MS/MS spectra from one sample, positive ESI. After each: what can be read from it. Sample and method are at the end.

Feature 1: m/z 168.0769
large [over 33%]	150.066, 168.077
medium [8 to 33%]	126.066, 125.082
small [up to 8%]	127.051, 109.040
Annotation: Likely formula C7H9N3O2 ([M+H]+, ion C7H10N3O2+). (p = 0.96). RT = 376 s.
Peak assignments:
109.040 C5H5N2O+ (loss of C2H5NO)
126.066 C5H8N3O+ (loss of C2H2O)
127.051 C5H7N2O2+ (loss of C2H3N)
150.066 C7H8N3O+ (loss of H2O)
168.077 C7H10N3O2+ (precursor)
Candidates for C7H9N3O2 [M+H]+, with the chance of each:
N-(6-methoxypyrimidin-4-yl)acetamide, COc1cc(NC(C)=O)ncn1: 6%
CC(=O)c1c(N)nc(C)[nH]c1=O (in silico): 4%
N-(2-methyl-6-oxo-1H-pyrimidin-4-yl)acetamide, CC(=O)Nc1cc(=O)[nH]c(C)n1 (in silico): 3%
not listed: 87%

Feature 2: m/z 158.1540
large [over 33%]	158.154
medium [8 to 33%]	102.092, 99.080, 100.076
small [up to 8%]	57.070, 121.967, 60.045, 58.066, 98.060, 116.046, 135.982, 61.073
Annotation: Likely formula C9H19NO ([M+H]+, ion C9H20NO+). (p = 0.92). RT = 374 s.
Peak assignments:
57.070 C4H9+
58.066 C3H8N+
60.045 C2H6NO+ (loss of C7H14)
99.080 C6H11O+ (loss of C3H9N)
100.076 C5H10NO+ (loss of C4H10)
102.092 C5H12NO+ (loss of C4H8)
158.154 C9H20NO+ (precursor)
Candidates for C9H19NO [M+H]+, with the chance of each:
N,N-dibutylformamide, CCCCN(C=O)CCCC: 8%
N-heptylacetamide, CCCCCCCNC(C)=O: 5%
3-methyl-N-propylpentanamide, CCCNC(=O)CC(C)CC: 5%
not listed: 82%

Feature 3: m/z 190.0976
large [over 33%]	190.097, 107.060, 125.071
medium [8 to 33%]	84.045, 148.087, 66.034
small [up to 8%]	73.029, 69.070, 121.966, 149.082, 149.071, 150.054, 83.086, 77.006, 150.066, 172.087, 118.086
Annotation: The ion is C10H12N3O+. (p = 1.00). RT = 366 s.
Peak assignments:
66.034 C4H4N+
69.070 C5H9+
84.045 C4H6NO+
107.060 C6H7N2+ (loss of C4H5NO)
125.071 C6H9N2O+ (loss of C4H3N)
148.087 C8H10N3+ (loss of C2H2O)
149.071 C8H9N2O+ (loss of C2H3N)
150.066 C7H8N3O+ (loss of C3H4)
172.087 C10H10N3+ (loss of H2O)
190.097 C10H12N3O+ (precursor)

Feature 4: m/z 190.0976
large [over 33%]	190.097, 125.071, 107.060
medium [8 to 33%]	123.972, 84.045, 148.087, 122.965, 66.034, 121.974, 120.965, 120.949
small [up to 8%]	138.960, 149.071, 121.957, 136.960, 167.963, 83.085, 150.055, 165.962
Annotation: Likely formula C10H11N3O ([M+H]+, ion C10H12N3O+). (p = 0.92). RT = 389 s.
Peak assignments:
66.034 C4H4N+
84.045 C4H6NO+
107.060 C6H7N2+ (loss of C4H5NO)
125.071 C6H9N2O+ (loss of C4H3N)
148.087 C8H10N3+ (loss of C2H2O)
149.071 C8H9N2O+ (loss of C2H3N)
190.097 C10H12N3O+ (precursor)
Candidates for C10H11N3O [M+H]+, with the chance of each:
Cc1cc(C)n2c(=O)cc(C)nc2n1 (in silico): 20%
not listed: 80%

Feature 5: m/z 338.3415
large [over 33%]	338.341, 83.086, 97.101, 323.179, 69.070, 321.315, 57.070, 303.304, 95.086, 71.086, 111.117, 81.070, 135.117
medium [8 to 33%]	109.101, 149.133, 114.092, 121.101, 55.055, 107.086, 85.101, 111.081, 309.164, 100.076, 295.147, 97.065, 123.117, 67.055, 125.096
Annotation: Lipid FA 22:1 amide (C22H43NO, [M+H]+), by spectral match. Double-bond position and branching are not determined. (fatty acid amide). RT = 368 s.
Peak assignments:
55.055 C4H7+
57.070 C4H9+
67.055 C5H7+
69.070 C5H9+
71.086 C5H11+
81.070 C6H9+
83.086 C6H11+
85.101 C6H13+
95.086 C7H11+
97.065 C6H9O+
97.101 C7H13+
100.076 C5H10NO+
107.086 C8H11+
109.101 C8H13+
111.081 C7H11O+
111.117 C8H15+
114.092 C6H12NO+
121.101 C9H13+
123.117 C9H15+
125.096 C8H13O+
135.117 C10H15+
149.133 C11H17+
303.304 C22H39+ (loss of H2O + NH3)
321.315 C22H41O+ (loss of NH3)
338.341 C22H44NO+ (precursor)

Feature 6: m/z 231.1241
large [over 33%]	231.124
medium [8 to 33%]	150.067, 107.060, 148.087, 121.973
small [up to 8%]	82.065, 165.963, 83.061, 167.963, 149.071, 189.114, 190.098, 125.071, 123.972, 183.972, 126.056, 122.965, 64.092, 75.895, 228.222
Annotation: The ion is C12H15N4O+. (p = 0.97). RT = 379 s.
Peak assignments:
82.065 C5H8N+
83.061 C4H7N2+
107.060 C6H7N2+
125.071 C6H9N2O+
148.087 C8H10N3+ (loss of C4H5NO)
149.071 C8H9N2O+ (loss of C4H6N2)
150.067 C7H8N3O+ (loss of C5H7N)
189.114 C10H13N4+ (loss of C2H2O)
190.098 C10H12N3O+ (loss of C2H3N)
231.124 C12H15N4O+ (precursor)

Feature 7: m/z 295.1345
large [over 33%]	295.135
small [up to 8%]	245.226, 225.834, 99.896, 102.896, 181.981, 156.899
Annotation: Not annotated. RT = 375 s

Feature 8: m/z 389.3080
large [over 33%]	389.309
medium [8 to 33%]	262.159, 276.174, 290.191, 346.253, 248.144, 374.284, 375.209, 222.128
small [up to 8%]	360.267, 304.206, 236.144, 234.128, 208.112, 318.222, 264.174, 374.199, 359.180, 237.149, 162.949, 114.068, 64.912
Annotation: Not annotated. RT = 389 s

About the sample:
Source given for the study: environmental samples
Acquired on: Q Exactive
Preparation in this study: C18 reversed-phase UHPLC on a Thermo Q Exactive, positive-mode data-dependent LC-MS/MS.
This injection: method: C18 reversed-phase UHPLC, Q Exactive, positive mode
Study: EMP 500 Metabolomics
